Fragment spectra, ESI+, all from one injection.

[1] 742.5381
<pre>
601.519; 100.0 (C39H69O4+)
211.905; 23.2
546.787; 11.0
528.777; 7.3
211.945; 5.2
211.937; 4.5
211.927; 3.5
211.954; 3.5
211.918; 3.3
211.963; 1.3
263.237; 1.2
</pre>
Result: PE 36:3, C41H76NO8P, [M+H]+; phosphatidylethanolamine by its class-specific fragments. Eluted at 13.6 min.

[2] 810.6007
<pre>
184.073; 100.0 (C5H15NO4P+)
712.609; 12.3
810.593; 8.0 (C46H85NO8P+ (precursor))
285.090; 3.1
444.375; 2.9
601.247; 2.8
87.019; 2.6
391.880; 2.6
207.996; 2.6
474.327; 2.6
77.024; 2.4
483.097; 2.4
250.836; 2.4
152.847; 2.4
503.077; 2.3
94.870; 2.3
690.879; 2.3
412.248; 2.3
205.039; 2.2
</pre>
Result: [M+H]+ of PC 38:4, C46H84NO8P (rule-based lipid annotation). Eluted at 13.6 min.

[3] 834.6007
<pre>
184.073; 100.0 (C5H15NO4P+)
207.998; 31.6
834.600; 11.7 (C48H85NO8P+ (precursor))
649.516; 8.6 (C36H74O7P+)
712.741; 5.3
627.536; 2.8
665.572; 2.2
747.495; 2.1
577.522; 1.8
792.175; 1.6
381.300; 1.5
362.671; 1.5
255.299; 1.4
560.511; 1.3
265.854; 1.3
433.223; 1.3
409.502; 1.2
64.936; 1.2
539.441; 1.1
232.914; 1.1
62.045; 1.0
</pre>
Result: [M+H]+ of PC 40:6, C48H84NO8P (rule-based lipid annotation). Eluted at 13.8 min.

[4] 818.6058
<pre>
184.073; 100.0 (C5H15NO4P+)
720.463; 96.0
524.806; 63.5
506.796; 11.1
426.830; 3.3
818.602; 3.2 (C48H85NO7P+ (precursor))
712.730; 3.0
712.792; 2.3
814.060; 1.8
185.077; 1.7
317.976; 1.6
123.849; 1.5
362.899; 1.4
266.856; 1.4
107.999; 1.3
203.896; 1.3
86.994; 1.3
193.126; 1.3
</pre>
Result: ether phosphatidylcholine; PC O-40:7; C48H84NO7P; [M+H]+. Sum composition; the individual chains are not resolved. Eluted at 14.2 min.

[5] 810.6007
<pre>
184.073; 100.0 (C5H15NO4P+)
211.896; 30.5
211.910; 16.0
211.919; 9.1
211.937; 7.7
810.595; 7.3 (C46H85NO8P+ (precursor))
211.928; 6.5
211.945; 5.7
211.953; 2.7
523.577; 2.2
211.962; 2.0
106.968; 1.9
547.555; 1.9
291.004; 1.7
60.001; 1.7
200.812; 1.6
146.102; 1.5
296.866; 1.5
56.943; 1.4
</pre>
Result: PC 38:4, C46H84NO8P, [M+H]+; phosphatidylcholine by its class-specific fragments. Sum composition; the individual chains are not resolved. Eluted at 14.2 min.

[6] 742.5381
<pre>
211.910; 100.0
601.518; 45.4 (C39H69O4+)
546.786; 42.1
211.896; 36.4
211.920; 23.8
211.938; 19.6
211.930; 16.9
211.947; 16.9
528.778; 9.6
211.955; 9.1
211.964; 7.3
341.306; 6.7 (C21H41O3+)
509.876; 5.0
627.532; 4.8
60.903; 4.7
586.869; 4.7
320.818; 4.6
225.739; 4.5
428.460; 4.4
448.255; 4.4
365.781; 4.3
</pre>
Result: Lipid: PE 36:3 (C41H76NO8P, [M+H]+). Eluted at 14.2 min.

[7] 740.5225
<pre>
164.008; 100.0 (C2H8NNaO4P+)
740.520; 68.6 (C39H76NNaO8P+ (precursor))
599.501; 46.1 (C37H68NaO4+)
697.477; 44.4 (C37H71NaO8P+ (C2H5N lost))
577.519; 16.9 (C37H69O4+)
120.966; 9.7
211.901; 3.2
617.512; 2.8
145.998; 2.1
441.237; 2.1
484.279; 1.1
</pre>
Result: C39H76NNaO8P+; most likely C39H76NO8P as [M+Na]+. No structure assigned. Confidence 0.91. Eluted at 14.6 min.

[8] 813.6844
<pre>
184.073; 100.0 (C5H15NO4P+)
185.077; 31.3
186.077; 22.0
187.081; 2.6
86.097; 1.8
211.898; 1.8
</pre>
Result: [M+H]+ of SM 42:2;O2, C47H93N2O6P (rule-based lipid annotation). Eluted at 14.6 min.

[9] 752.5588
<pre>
361.274; 100.0 (C23H37O3+)
392.292; 31.9 (C20H43NO4P+)
262.907; 16.3
360.883; 14.4
269.225; 6.4
203.179; 6.0 (C15H23+)
611.539; 5.7 (C41H71O3+)
121.101; 3.7
307.299; 3.2
95.086; 1.9
713.169; 1.8
129.055; 1.6
81.070; 1.6
93.070; 1.6
119.086; 1.6
105.070; 1.5
159.117; 1.5
107.086; 1.4
484.284; 1.2
131.086; 1.2
82.909; 1.1
466.327; 1.1
185.132; 1.1
355.171; 1.1
157.101; 1.1
294.315; 1.1
109.101; 1.0
269.212; 1.0
84.964; 1.0
</pre>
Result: Lipid PE O-38:5 (C43H78NO7P, [M+H]+); chains and positions are not fixed. Confidence 0.95. Eluted at 15.8 min.

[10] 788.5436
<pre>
184.073; 100.0 (C5H15NO4P+)
712.900; 22.3
330.278; 7.3
441.374; 6.2 (C30H49O2+)
512.493; 5.5
191.228; 5.3
71.061; 5.1
254.122; 4.7
59.013; 4.6 (C2H3O2+)
</pre>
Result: Lipid PS 36:2 (C42H78NO10P, [M+H]+); chains and positions are not fixed. Confidence 0.97. Eluted at 20.4 min.

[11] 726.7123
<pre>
369.351; 100.0 (C27H45+)
680.725; 16.2
712.273; 7.1
260.974; 3.8
296.154; 3.7
66.948; 3.7
234.216; 3.6
381.323; 3.5
94.874; 3.5
700.416; 3.4
93.037; 3.3
274.189; 3.3
65.038; 3.3
108.915; 3.2
64.900; 3.0
</pre>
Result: CE 22:0, C49H88O2, [M+NH4]+; cholesteryl ester by its class-specific fragments. Eluted at 25.4 min.

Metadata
Source: Saccharomyces cerevisiae
Acquired on: Q Exactive
Method: LC-MS PRM, Q Exactive HF, C18 reverse phase
Material: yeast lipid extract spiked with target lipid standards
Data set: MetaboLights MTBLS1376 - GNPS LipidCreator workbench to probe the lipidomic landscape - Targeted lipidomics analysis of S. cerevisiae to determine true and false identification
Tags: GNPS Metabolomics MetaboLights
Accession: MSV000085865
